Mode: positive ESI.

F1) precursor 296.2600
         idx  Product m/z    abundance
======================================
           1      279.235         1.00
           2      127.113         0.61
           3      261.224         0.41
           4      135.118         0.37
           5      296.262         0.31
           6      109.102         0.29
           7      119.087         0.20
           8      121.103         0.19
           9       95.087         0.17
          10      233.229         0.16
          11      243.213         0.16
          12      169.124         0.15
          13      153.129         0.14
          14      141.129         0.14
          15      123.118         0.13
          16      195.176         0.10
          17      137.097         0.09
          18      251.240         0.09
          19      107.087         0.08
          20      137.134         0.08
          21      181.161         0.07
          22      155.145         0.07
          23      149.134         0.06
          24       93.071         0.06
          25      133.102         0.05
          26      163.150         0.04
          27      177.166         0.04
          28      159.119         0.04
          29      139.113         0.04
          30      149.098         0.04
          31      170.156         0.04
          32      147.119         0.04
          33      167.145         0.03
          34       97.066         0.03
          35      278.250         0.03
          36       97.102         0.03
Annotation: Ion formula probably C18H34NO2+. RT = 43 s.
Peaks:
296.262 = precursor
279.235 = C18H31O2+ (NH3 lost)
261.224 = C18H29O+ (H2O + NH3 lost)
251.240 = C17H31O+ (CH3NO lost)
243.213 = C18H27+ (2 H2O + NH3 lost)
233.229 = C17H29+ (CH5NO2 lost)
195.176 = C13H23O+ (C5H11NO lost)
181.161 = C12H21O+ (C6H13NO lost)
177.166 = C13H21+ (C5H13NO2 lost)
169.124 = C10H17O2+ (C8H17N lost)
163.150 = C12H19+ (C6H15NO2 lost)
159.119 = C12H15+ (C6H19NO2 lost)
155.145 = C10H19O+ (C8H15NO lost)
153.129 = C10H17O+ (C8H17NO lost)
149.134 = C11H17+ (C7H17NO2 lost)
141.129 = C9H17O+ (C9H17NO lost)
137.134 = C10H17+ (C8H17NO2 lost)
137.097 = C9H13O+ (C9H21NO lost)
135.118 = C10H15+ (C8H19NO2 lost)
133.102 = C10H13+ (C8H21NO2 lost)
127.113 = C8H15O+ (C10H19NO lost)
123.118 = C9H15+ (C9H19NO2 lost)
121.103 = C9H13+ (C9H21NO2 lost)
119.087 = C9H11+ (C9H23NO2 lost)
109.102 = C8H13+ (C10H21NO2 lost)
107.087 = C8H11+ (C10H23NO2 lost)
95.087 = C7H11+
93.071 = C7H9+

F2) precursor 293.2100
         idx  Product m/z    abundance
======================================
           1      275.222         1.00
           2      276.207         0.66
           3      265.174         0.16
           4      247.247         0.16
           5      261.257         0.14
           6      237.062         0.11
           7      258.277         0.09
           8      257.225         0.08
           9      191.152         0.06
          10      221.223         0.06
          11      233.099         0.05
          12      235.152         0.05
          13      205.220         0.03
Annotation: No annotation. RT = 96 s

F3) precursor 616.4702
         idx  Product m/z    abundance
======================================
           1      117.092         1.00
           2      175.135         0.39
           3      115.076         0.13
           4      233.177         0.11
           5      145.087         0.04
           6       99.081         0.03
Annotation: PPG (10), CC(O)COC(C)COC(C)COC(C)COC(C)COC(C)COC(C)COC(C)COC(C)COC(C)CO or a close isomer (C30H62O11, [M+NH4]+). Likely class: Organooxygen compounds. RT = 101 s.
Possible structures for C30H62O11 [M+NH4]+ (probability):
PPG (10), CC(O)COC(C)COC(C)COC(C)COC(C)COC(C)COC(C)COC(C)COC(C)COC(C)CO 0.23
CC(O)COC(C)COC(C)COC(C)COC(C)COCC(C)OCC(C)OCC(C)OCC(C)OCC(C)O 0.10
something else 0.67
Peaks:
233.177 = C12H25O4+
175.135 = C9H19O3+
117.092 = C6H13O2+
115.076 = C6H11O2+

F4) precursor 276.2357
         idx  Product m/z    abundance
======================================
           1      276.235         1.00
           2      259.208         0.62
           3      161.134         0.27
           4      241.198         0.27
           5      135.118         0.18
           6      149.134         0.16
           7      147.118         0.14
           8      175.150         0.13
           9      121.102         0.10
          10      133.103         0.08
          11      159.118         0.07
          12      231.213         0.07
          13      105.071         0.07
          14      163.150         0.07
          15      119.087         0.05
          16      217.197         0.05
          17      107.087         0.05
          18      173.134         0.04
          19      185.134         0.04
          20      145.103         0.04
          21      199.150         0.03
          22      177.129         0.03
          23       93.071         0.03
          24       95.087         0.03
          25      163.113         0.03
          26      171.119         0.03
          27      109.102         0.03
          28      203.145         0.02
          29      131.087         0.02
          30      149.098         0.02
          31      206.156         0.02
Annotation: The ion is C18H30NO+. RT = 160 s.
Peaks:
276.235 = precursor
259.208 = C18H27O+ (NH3 lost)
241.198 = C18H25+ (H2O + NH3 lost)
231.213 = C17H27+ (CH3NO lost)
217.197 = C16H25+ (C2H5NO lost)
199.150 = C15H19+ (C3H11NO lost)
177.129 = C12H17O+ (C6H13N lost)
175.150 = C13H19+ (C5H11NO lost)
173.134 = C13H17+ (C5H13NO lost)
163.150 = C12H19+ (C6H11NO lost)
163.113 = C11H15O+ (C7H15N lost)
161.134 = C12H17+ (C6H13NO lost)
159.118 = C12H15+ (C6H15NO lost)
149.134 = C11H17+ (C7H13NO lost)
147.118 = C11H15+ (C7H15NO lost)
145.103 = C11H13+ (C7H17NO lost)
135.118 = C10H15+ (C8H15NO lost)
133.103 = C10H13+ (C8H17NO lost)
121.102 = C9H13+ (C9H17NO lost)
119.087 = C9H11+ (C9H19NO lost)
109.102 = C8H13+ (C10H17NO lost)
107.087 = C8H11+ (C10H19NO lost)
105.071 = C8H9+ (C10H21NO lost)
95.087 = C7H11+ (C11H19NO lost)
93.071 = C7H9+ (C11H21NO lost)

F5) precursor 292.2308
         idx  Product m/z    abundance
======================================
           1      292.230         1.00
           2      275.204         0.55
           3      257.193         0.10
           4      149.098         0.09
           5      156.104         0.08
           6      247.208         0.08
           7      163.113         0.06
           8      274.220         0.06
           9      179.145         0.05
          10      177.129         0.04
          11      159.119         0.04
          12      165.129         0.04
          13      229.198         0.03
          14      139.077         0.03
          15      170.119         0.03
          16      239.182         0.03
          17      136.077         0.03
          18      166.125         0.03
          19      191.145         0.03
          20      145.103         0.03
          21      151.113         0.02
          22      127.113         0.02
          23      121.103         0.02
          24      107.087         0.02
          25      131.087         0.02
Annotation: The ion is C18H30NO2+. RT = 176 s.
Peaks:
292.230 = precursor
275.204 = C18H27O2+ (NH3 lost)
274.220 = C18H28NO+ (H2O lost)
257.193 = C18H25O+ (H2O + NH3 lost)
247.208 = C17H27O+ (CH3NO lost)
239.182 = C18H23+ (2 H2O + NH3 lost)
229.198 = C17H25+ (CH5NO2 lost)
191.145 = C13H19O+ (C5H11NO lost)
179.145 = C12H19O+ (C6H11NO lost)
177.129 = C12H17O+ (C6H13NO lost)
170.119 = C9H16NO2+ (C9H14 lost)
166.125 = C10H16NO+ (C8H14O lost)
165.129 = C11H17O+ (C7H13NO lost)
163.113 = C11H15O+ (C7H15NO lost)
159.119 = C12H15+ (C6H15NO2 lost)
156.104 = C8H14NO2+ (C10H16 lost)
151.113 = C10H15O+ (C8H15NO lost)
149.098 = C10H13O+ (C8H17NO lost)
145.103 = C11H13+ (C7H17NO2 lost)
139.077 = C8H11O2+ (C10H19N lost)
136.077 = C8H10NO+ (C10H20O lost)

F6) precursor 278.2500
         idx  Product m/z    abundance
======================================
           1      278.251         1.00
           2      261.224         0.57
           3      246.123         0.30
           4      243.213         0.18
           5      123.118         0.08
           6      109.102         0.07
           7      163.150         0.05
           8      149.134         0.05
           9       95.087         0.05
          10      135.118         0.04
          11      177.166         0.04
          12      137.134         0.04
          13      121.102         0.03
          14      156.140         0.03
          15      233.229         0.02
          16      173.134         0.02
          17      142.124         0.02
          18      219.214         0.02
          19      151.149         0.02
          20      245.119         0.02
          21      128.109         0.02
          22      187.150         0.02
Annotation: The ion is C18H32NO+. RT = 230 s.
Peaks:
278.251 = precursor
261.224 = C18H29O+ (NH3 lost)
243.213 = C18H27+ (H2O + NH3 lost)
233.229 = C17H29+ (CH3NO lost)
177.166 = C13H21+ (C5H11NO lost)
163.150 = C12H19+ (C6H13NO lost)
156.140 = C9H18NO+ (C9H14 lost)
149.134 = C11H17+ (C7H15NO lost)
137.134 = C10H17+ (C8H15NO lost)
135.118 = C10H15+ (C8H17NO lost)
123.118 = C9H15+ (C9H17NO lost)
121.102 = C9H13+ (C9H19NO lost)
109.102 = C8H13+ (C10H19NO lost)
95.087 = C7H11+ (C11H21NO lost)

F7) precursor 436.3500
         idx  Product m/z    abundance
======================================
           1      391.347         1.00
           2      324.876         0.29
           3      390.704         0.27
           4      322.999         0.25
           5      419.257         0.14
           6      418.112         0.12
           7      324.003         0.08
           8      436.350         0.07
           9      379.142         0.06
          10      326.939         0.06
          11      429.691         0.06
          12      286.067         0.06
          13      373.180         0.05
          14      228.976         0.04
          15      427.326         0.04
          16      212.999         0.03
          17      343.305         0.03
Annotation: No annotation. RT = 249 s

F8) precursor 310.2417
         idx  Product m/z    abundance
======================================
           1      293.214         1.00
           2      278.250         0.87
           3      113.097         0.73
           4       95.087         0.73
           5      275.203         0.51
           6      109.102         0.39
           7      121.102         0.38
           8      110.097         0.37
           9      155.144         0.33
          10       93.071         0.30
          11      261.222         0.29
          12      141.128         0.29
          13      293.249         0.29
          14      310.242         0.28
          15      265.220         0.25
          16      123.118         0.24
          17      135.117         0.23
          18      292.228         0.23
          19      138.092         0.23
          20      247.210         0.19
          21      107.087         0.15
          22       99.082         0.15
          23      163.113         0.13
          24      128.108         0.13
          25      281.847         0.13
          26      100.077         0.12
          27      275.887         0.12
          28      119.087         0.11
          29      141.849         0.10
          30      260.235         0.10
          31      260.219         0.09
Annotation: The ion is C18H32NO3+. RT = 260 s.
Peaks:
310.242 = precursor
293.214 = C18H29O3+ (NH3 lost)
292.228 = C18H30NO2+ (H2O lost)
275.203 = C18H27O2+ (H2O + NH3 lost)
265.220 = C17H29O2+ (CH3NO lost)
247.210 = C17H27O+ (CH5NO2 lost)
163.113 = C11H15O+ (C7H17NO2 lost)
155.144 = C10H19O+ (C8H13NO2 lost)
141.128 = C9H17O+ (C9H15NO2 lost)
138.092 = C8H12NO+ (C10H20O2 lost)
135.117 = C10H15+ (C8H17NO3 lost)
128.108 = C7H14NO+ (C11H18O2 lost)
123.118 = C9H15+ (C9H17NO3 lost)
121.102 = C9H13+ (C9H19NO3 lost)
119.087 = C9H11+ (C9H21NO3 lost)
113.097 = C7H13O+ (C11H19NO2 lost)
110.097 = C7H12N+
109.102 = C8H13+
107.087 = C8H11+
100.077 = C5H10NO+
99.082 = C6H11O+
95.087 = C7H11+
93.071 = C7H9+

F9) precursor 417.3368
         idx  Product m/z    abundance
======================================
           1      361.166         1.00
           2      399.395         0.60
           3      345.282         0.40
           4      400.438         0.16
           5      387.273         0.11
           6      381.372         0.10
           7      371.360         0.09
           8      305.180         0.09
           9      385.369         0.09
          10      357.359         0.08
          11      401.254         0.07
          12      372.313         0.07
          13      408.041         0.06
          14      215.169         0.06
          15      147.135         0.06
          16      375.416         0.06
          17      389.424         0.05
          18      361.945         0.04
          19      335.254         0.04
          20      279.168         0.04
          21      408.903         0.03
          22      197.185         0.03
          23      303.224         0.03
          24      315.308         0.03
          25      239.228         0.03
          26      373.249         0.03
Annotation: Unknown. RT = 1354 s

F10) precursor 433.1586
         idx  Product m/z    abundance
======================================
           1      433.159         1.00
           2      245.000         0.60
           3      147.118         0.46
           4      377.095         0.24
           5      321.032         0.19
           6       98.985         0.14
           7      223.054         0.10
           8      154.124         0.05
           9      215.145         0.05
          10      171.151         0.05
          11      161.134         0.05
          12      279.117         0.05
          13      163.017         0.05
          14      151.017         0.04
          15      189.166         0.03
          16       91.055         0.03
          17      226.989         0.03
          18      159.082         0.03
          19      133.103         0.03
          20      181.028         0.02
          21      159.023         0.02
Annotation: No confident match or formula. RT = 1355 s

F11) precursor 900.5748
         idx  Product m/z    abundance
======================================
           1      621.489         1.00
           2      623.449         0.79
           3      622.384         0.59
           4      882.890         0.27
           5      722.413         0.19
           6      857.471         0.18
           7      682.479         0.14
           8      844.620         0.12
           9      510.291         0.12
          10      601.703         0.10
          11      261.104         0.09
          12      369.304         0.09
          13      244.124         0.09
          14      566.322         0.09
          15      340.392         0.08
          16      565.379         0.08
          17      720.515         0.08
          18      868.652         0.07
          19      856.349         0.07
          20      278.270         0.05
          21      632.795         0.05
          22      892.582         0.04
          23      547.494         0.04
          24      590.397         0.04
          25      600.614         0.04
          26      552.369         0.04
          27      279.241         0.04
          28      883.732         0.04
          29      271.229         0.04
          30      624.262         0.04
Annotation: Unassigned. RT = 1546 s

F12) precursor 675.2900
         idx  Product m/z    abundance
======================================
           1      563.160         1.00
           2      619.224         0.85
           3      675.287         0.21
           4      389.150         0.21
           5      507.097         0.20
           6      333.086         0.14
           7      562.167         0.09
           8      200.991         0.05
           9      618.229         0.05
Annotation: Unknown. RT = 1598 s

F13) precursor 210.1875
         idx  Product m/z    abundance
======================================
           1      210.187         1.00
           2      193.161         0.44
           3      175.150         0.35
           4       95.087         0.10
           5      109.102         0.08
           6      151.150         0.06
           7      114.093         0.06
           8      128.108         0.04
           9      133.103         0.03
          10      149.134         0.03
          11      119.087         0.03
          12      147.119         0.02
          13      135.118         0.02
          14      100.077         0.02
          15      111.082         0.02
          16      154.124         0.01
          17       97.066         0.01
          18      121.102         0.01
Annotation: The ion is C13H24NO+. RT = 1633 s.
Peaks:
210.187 = precursor
193.161 = C13H21O+ (NH3 lost)
175.150 = C13H19+ (H2O + NH3 lost)
151.150 = C11H19+ (C2H5NO lost)
149.134 = C11H17+ (C2H7NO lost)
147.119 = C11H15+ (C2H9NO lost)
135.118 = C10H15+ (C3H9NO lost)
133.103 = C10H13+ (C3H11NO lost)
128.108 = C7H14NO+ (C6H10 lost)
114.093 = C6H12NO+ (C7H12 lost)
111.082 = C7H11O+ (C6H13N lost)
109.102 = C8H13+ (C5H11NO lost)
100.077 = C5H10NO+ (C8H14 lost)
95.087 = C7H11+ (C6H13NO lost)

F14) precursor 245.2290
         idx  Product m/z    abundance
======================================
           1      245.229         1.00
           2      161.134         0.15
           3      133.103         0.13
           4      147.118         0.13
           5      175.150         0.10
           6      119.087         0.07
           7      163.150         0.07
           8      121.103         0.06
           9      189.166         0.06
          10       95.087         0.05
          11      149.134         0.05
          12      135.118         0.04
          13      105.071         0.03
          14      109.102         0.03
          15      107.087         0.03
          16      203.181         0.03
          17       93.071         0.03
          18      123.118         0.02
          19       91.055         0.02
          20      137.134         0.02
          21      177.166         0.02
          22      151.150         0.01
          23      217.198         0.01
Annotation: The ion is C18H29+. RT = 1736 s.
Peaks:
245.229 = precursor
217.198 = C16H25+ (C2H4 lost)
203.181 = C15H23+ (C3H6 lost)
189.166 = C14H21+ (C4H8 lost)
177.166 = C13H21+ (C5H8 lost)
175.150 = C13H19+ (C5H10 lost)
163.150 = C12H19+ (C6H10 lost)
161.134 = C12H17+ (C6H12 lost)
151.150 = C11H19+ (C7H10 lost)
149.134 = C11H17+ (C7H12 lost)
147.118 = C11H15+ (C7H14 lost)
137.134 = C10H17+ (C8H12 lost)
135.118 = C10H15+ (C8H14 lost)
133.103 = C10H13+ (C8H16 lost)
123.118 = C9H15+ (C9H14 lost)
121.103 = C9H13+ (C9H16 lost)
119.087 = C9H11+ (C9H18 lost)
109.102 = C8H13+ (C10H16 lost)
107.087 = C8H11+ (C10H18 lost)
105.071 = C8H9+ (C10H20 lost)
95.087 = C7H11+ (C11H18 lost)
93.071 = C7H9+ (C11H20 lost)
91.055 = C7H7+ (C11H22 lost)

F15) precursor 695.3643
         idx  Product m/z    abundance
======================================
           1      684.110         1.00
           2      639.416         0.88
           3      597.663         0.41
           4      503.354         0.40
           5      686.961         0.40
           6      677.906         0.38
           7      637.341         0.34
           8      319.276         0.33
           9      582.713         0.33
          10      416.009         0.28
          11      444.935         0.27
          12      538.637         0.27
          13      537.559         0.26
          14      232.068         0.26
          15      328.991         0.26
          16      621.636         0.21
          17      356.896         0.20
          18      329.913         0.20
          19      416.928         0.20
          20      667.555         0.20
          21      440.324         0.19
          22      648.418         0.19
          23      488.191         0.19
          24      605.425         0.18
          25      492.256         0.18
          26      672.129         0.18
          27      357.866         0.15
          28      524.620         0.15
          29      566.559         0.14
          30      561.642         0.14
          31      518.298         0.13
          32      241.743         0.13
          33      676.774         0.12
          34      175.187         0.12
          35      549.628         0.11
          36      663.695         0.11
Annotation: Unassigned. RT = 1794 s

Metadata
Sample origin: Mus musculus
Mass spectrometer: LTQ Orbitrap Velos
Preparation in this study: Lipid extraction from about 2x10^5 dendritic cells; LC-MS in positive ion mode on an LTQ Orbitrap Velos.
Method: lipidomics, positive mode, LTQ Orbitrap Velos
Treatment: untreated
Time: 0 h
Material: dendritic cells
Title: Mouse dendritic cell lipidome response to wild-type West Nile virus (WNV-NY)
Tags: omics, proteomics, West Nile virus
